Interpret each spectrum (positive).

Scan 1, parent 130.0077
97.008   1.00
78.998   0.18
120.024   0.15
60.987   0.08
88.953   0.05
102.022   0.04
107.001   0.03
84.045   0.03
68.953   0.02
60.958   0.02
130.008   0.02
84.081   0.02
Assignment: Not annotated. Eluted at 2.1 min.

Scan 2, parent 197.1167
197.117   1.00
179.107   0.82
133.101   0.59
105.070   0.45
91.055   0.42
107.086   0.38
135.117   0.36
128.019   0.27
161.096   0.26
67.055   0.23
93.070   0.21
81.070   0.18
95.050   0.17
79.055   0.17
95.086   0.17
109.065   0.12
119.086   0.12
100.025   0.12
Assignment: Formula C11H16O3, ion [M+H]+. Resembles Loliolide (CC1(C)CC(O)CC2(C)OC(=O)C=C12) but not peak for peak; possibly an isomer. (Organoheterocyclic compounds > Benzofurans). Eluted at 2.3 min.

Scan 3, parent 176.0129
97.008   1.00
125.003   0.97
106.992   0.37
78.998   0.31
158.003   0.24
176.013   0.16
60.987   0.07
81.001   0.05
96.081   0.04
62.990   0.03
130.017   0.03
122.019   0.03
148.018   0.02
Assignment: No annotation. Eluted at 2.1 min.

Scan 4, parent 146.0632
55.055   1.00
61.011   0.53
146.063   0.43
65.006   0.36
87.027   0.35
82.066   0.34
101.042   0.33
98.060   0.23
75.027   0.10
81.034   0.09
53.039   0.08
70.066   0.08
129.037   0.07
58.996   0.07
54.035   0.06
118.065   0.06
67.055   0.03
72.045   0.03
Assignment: The ion is C6H12NOS+. Class: Sulfoxides. Eluted at 2.2 min.

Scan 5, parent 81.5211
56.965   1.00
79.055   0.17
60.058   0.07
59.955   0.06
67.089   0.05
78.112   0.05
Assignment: No annotation. Eluted at 2.3 min.

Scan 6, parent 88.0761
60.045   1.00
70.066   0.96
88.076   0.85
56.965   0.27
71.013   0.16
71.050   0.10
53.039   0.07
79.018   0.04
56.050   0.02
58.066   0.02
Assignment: C4H10NO+; most likely C4H9NO as [M+H]+. No structure assigned. Eluted at 1.9 min.
Possible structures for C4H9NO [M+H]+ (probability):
N-ethylacetamide, CCNC(C)=O 0.41
3-methylazetidin-2-ol, CC1CNC1O 0.06
1-methylazetidin-2-ol, CN1CCC1O 0.06
2-methylazetidin-2-ol, CC1(O)CCN1 0.04
other 0.43

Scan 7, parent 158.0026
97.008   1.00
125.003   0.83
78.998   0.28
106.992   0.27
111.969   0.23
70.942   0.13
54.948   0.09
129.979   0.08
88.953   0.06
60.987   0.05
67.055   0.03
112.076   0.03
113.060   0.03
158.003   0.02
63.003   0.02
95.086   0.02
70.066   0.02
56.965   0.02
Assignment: Unknown. Eluted at 1.6 min.

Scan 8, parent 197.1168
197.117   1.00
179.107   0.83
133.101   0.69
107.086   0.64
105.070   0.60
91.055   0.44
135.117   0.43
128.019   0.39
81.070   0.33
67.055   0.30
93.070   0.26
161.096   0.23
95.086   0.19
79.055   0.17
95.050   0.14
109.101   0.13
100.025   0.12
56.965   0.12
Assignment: C11H16O3, [M+H]+: Loliolide or an isomer (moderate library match). CC1(C)CC(O)CC2(C)OC(=O)C=C12. (Organoheterocyclic compounds / Benzofurans). Eluted at 2.5 min.

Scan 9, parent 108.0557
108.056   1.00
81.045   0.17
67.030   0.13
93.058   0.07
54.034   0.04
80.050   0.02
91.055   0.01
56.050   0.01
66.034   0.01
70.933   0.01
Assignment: The ion is C5H6N3+. Eluted at 2.4 min.

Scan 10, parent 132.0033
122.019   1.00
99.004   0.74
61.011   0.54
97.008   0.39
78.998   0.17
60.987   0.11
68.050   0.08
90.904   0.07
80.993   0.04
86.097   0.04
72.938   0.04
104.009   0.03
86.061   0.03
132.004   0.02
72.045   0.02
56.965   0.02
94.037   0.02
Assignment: No confident match or formula. Eluted at 1.7 min.

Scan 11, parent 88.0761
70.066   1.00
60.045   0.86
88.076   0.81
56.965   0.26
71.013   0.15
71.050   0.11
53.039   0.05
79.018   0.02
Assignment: C4H10NO+; most likely C4H9NO as [M+H]+. No structure assigned. Eluted at 2.5 min.
Possible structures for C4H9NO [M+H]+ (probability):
N-ethylacetamide, CCNC(C)=O 0.41
3-methylazetidin-2-ol, CC1CNC1O 0.06
1-methylazetidin-2-ol, CN1CCC1O 0.06
2-methylazetidin-2-ol, CC1(O)CCN1 0.04
other 0.43

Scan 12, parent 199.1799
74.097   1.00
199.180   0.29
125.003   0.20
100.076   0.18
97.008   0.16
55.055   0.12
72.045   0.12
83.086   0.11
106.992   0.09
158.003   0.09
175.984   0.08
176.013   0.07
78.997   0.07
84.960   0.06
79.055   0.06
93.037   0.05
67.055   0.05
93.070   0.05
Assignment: C11H23N2O+; most likely C11H22N2O as [M+H]+. No structure assigned. Class: Organic carbonic acids and derivatives. Eluted at 2.4 min.
Possible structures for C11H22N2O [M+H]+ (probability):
3-cyclohexyl-1,1-diethylurea, CCN(CC)C(=O)NC1CCCCC1 0.30
other 0.70

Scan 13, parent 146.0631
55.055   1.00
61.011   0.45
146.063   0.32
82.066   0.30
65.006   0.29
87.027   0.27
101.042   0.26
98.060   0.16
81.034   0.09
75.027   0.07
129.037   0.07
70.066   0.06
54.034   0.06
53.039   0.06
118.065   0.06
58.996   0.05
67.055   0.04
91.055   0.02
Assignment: The ion is C6H12NOS+. Class: Sulfoxides. Eluted at 2.4 min.

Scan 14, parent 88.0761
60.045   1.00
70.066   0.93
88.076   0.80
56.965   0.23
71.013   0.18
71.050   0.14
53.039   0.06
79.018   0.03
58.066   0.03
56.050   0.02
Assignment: C4H10NO+; most likely C4H9NO as [M+H]+. No structure assigned. Eluted at 2.1 min.
Possible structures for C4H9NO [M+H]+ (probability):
N-ethylacetamide, CCNC(C)=O 0.41
3-methylazetidin-2-ol, CC1CNC1O 0.06
1-methylazetidin-2-ol, CN1CCC1O 0.06
2-methylazetidin-2-ol, CC1(O)CCN1 0.04
other 0.43

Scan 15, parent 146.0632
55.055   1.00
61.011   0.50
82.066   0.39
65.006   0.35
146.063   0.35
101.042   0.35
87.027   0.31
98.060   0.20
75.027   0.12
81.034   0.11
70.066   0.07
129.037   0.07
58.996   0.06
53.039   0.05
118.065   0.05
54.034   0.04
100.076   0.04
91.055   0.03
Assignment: The ion is C6H12NOS+. Class: Sulfoxides. Eluted at 1.8 min.

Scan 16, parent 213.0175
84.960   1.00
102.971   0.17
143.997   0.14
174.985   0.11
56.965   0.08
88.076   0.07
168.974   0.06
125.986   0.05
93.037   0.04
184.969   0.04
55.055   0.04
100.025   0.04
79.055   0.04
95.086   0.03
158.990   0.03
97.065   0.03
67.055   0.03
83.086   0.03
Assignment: Not annotated. Eluted at 2.2 min.

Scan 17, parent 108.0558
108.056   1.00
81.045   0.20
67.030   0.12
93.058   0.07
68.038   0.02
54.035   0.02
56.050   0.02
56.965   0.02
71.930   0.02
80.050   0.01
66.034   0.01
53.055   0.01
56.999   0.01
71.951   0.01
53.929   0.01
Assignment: The ion is C5H6N3+. Eluted at 2.2 min.

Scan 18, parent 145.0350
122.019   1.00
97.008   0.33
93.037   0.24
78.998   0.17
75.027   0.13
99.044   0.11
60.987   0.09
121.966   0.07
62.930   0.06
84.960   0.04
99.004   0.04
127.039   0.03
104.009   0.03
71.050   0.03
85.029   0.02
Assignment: Unknown. Eluted at 2.1 min.

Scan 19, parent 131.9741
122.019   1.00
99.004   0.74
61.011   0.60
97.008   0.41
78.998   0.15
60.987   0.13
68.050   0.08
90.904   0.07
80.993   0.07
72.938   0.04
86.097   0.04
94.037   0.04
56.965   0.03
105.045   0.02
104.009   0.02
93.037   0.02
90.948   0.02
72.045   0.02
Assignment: No annotation. Eluted at 2.3 min.

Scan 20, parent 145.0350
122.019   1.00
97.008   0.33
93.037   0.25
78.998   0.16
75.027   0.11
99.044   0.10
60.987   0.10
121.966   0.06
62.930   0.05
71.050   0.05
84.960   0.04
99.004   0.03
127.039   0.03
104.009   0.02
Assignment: Unknown. Eluted at 2.4 min.

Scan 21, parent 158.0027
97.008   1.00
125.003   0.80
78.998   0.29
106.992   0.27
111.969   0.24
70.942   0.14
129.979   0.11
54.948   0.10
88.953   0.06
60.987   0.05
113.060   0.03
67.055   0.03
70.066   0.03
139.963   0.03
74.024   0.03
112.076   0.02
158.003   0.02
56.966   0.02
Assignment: Unassigned. Eluted at 2.2 min.

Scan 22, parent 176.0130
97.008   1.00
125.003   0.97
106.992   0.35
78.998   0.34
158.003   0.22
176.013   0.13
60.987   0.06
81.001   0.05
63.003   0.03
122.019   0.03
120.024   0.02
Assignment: No confident match or formula. Eluted at 1.8 min.

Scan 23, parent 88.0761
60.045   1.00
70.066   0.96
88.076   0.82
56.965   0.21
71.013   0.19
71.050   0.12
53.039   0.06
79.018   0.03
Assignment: C4H10NO+; most likely C4H9NO as [M+H]+. No structure assigned. Eluted at 1.7 min.
Possible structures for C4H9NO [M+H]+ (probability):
N-ethylacetamide, CCNC(C)=O 0.41
3-methylazetidin-2-ol, CC1CNC1O 0.06
1-methylazetidin-2-ol, CN1CCC1O 0.06
2-methylazetidin-2-ol, CC1(O)CCN1 0.04
other 0.43

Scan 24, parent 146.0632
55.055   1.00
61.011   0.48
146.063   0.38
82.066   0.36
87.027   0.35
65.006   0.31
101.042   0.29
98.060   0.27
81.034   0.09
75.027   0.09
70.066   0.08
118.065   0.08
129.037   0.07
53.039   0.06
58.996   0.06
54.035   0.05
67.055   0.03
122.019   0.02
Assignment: The ion is C6H12NOS+. Class: Sulfoxides. Eluted at 2.0 min.

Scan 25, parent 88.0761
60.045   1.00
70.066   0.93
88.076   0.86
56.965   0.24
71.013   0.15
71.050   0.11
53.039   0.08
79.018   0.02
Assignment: C4H10NO+; most likely C4H9NO as [M+H]+. No structure assigned. Eluted at 2.3 min.
Possible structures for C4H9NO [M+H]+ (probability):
N-ethylacetamide, CCNC(C)=O 0.41
3-methylazetidin-2-ol, CC1CNC1O 0.06
1-methylazetidin-2-ol, CN1CCC1O 0.06
2-methylazetidin-2-ol, CC1(O)CCN1 0.04
other 0.43

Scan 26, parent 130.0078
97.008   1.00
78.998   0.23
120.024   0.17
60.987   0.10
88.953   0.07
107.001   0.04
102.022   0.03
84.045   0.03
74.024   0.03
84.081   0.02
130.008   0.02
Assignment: Unassigned. Eluted at 1.9 min.

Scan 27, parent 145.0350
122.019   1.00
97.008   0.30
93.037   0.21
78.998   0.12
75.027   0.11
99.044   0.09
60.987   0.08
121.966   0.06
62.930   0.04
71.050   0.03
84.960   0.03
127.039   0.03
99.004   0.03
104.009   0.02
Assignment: No annotation. Eluted at 1.7 min.

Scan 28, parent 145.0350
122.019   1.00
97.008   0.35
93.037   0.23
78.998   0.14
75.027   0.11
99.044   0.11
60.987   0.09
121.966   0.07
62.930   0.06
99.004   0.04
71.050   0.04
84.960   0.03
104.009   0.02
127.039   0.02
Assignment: No confident match or formula. Eluted at 1.9 min.

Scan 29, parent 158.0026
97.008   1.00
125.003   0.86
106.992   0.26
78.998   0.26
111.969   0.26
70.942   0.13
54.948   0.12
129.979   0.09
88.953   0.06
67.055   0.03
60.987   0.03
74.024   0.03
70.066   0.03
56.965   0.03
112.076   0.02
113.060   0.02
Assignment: Not annotated. Eluted at 2.0 min.

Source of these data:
Organism or sample type: Arabidopsis thaliana
Mass spectrometer: Q Exactive
Treatment: wounding
Method: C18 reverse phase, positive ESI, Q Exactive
Extract: methanol-water (1:1)
Genotype: sulfotransferase 2a mutant
Time: 1 h after wounding
Setting: far-red enriched light
Material: leaves
Project: Athaliana WT mutant 0-6h positive mode
MassIVE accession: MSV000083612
